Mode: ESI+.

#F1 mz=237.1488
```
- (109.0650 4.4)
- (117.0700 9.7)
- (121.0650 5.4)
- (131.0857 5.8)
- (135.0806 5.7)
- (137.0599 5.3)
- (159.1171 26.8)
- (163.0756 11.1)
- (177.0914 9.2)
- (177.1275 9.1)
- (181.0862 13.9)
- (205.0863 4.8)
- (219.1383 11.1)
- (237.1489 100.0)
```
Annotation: Ion formula C14H21O3+; adduct and structure open. It comes off at 364 s.
Annotated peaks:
237.1489 = C14H21O3+ precursor
219.1383 = C14H19O2+
181.0862 = C10H13O3+
177.1275 = C12H17O+
177.0914 = C11H13O2+
163.0756 = C10H11O2+
159.1171 = C12H15+
137.0599 = C8H9O2+
135.0806 = C9H11O+
131.0857 = C10H11+
121.0650 = C8H9O+
117.0700 = C9H9+
109.0650 = C7H9O+

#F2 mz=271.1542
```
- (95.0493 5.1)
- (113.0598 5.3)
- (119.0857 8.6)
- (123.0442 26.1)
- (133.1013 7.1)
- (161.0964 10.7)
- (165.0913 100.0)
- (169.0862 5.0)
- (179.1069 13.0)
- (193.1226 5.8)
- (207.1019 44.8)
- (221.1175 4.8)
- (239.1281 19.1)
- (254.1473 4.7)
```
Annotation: Likely formula C14H22O5 ([M+H]+, ion C14H23O5+). It comes off at 363 s.
Annotated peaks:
239.1281 = C13H19O4+
221.1175 = C13H17O3+
207.1019 = C12H15O3+
193.1226 = C12H17O2+
179.1069 = C11H15O2+
169.0862 = C9H13O3+
165.0913 = C10H13O2+
161.0964 = C11H13O+
123.0442 = C7H7O2+
119.0857 = C9H11+
113.0598 = C6H9O2+
95.0493 = C6H7O+

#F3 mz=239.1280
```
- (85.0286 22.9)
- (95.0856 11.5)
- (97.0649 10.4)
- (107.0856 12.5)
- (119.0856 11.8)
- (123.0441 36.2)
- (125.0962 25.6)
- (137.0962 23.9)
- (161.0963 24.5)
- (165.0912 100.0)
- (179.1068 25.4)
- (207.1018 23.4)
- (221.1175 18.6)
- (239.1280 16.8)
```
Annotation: Level 3: related to the [M+H]+ ion of Methyl jasmonate, CCC=CCC1C(=O)CCC1CC(=O)OC, with +O -H2 (+13.9793 Da). So [M+H]+ of C13H18O4. Treat the relationship as a lead only. May be an in-source fragment of F2. It comes off at 364 s.
Annotated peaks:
239.1280 = C13H19O4+ precursor
221.1175 = C13H17O3+
207.1018 = C12H15O3+
179.1068 = C11H15O2+
165.0912 = C10H13O2+
161.0963 = C11H13O+
137.0962 = C9H13O+
123.0441 = C7H7O2+
119.0856 = C9H11+
107.0856 = C8H11+
97.0649 = C6H9O+
95.0856 = C7H11+

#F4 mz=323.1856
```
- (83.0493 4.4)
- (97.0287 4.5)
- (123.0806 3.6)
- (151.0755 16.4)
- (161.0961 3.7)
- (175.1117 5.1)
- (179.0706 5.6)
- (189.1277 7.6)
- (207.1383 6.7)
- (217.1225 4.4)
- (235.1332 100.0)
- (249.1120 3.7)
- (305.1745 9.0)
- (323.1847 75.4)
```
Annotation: Ion formula C18H27O5+; adduct and structure open. It comes off at 365 s.
Annotated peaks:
323.1847 = C18H27O5+ precursor
305.1745 = C18H25O4+
235.1332 = C14H19O3+
217.1225 = C14H17O2+
207.1383 = C13H19O2+
189.1277 = C13H17O+
179.0706 = C10H11O3+
175.1117 = C12H15O+
151.0755 = C9H11O2+
97.0287 = C5H5O2+
83.0493 = C5H7O+

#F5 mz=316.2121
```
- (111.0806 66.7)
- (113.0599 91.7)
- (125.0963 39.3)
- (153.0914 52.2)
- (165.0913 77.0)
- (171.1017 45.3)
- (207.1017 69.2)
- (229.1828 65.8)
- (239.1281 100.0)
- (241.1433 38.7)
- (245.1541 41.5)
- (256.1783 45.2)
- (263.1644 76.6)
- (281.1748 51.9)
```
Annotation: Ion formula C16H30NO5+; adduct and structure open. It comes off at 362 s.
Annotated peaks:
281.1748 = C16H25O4+
263.1644 = C16H23O3+
245.1541 = C16H21O2+
241.1433 = C13H21O4+
239.1281 = C13H19O4+
171.1017 = C9H15O3+
165.0913 = C10H13O2+
153.0914 = C9H13O2+
125.0963 = C8H13O+
113.0599 = C6H9O2+
111.0806 = C7H11O+

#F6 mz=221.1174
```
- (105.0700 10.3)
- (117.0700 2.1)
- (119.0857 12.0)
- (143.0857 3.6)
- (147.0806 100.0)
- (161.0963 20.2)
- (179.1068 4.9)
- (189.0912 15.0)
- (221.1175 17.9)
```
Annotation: Ion formula C13H17O3+; adduct and structure open. It comes off at 367 s.
Annotated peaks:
221.1175 = C13H17O3+ precursor
189.0912 = C12H13O2+
179.1068 = C11H15O2+
161.0963 = C11H13O+
147.0806 = C10H11O+
119.0857 = C9H11+
105.0700 = C8H9+

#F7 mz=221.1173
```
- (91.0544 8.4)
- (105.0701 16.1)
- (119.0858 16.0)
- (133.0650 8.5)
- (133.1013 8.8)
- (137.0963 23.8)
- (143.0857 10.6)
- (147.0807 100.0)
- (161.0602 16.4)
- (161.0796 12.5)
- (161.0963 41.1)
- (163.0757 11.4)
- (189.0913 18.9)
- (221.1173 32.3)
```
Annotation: Ion formula C13H17O3+; adduct and structure open. It comes off at 361 s.
Annotated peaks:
221.1173 = C13H17O3+ precursor
189.0913 = C12H13O2+
163.0757 = C10H11O2+
161.0963 = C11H13O+
161.0602 = C10H9O2+
147.0807 = C10H11O+
143.0857 = C11H11+
137.0963 = C9H13O+
133.0650 = C9H9O+
119.0858 = C9H11+
105.0701 = C8H9+
91.0544 = C7H7+

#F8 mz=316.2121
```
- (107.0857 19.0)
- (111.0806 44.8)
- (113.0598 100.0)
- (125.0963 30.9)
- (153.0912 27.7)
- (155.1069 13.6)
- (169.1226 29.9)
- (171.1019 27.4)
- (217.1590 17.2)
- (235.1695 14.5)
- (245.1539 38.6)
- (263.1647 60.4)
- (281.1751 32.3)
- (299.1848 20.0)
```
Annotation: Ion formula C16H30NO5+; adduct and structure open. It comes off at 368 s.
Annotated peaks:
299.1848 = C16H27O5+
281.1751 = C16H25O4+
263.1647 = C16H23O3+
245.1539 = C16H21O2+
235.1695 = C15H23O2+
217.1590 = C15H21O+
171.1019 = C9H15O3+
169.1226 = C10H17O2+
155.1069 = C9H15O2+
153.0912 = C9H13O2+
125.0963 = C8H13O+
113.0598 = C6H9O2+
111.0806 = C7H11O+
107.0857 = C8H11+

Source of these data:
Species: Pseudo-nitzschia cuspidata
MS platform: Q Exactive
Run details: method: Q Exactive; treatment: jasmonic acid
Study: 220420 PcuspJA EnvMetabOrbi
Accession: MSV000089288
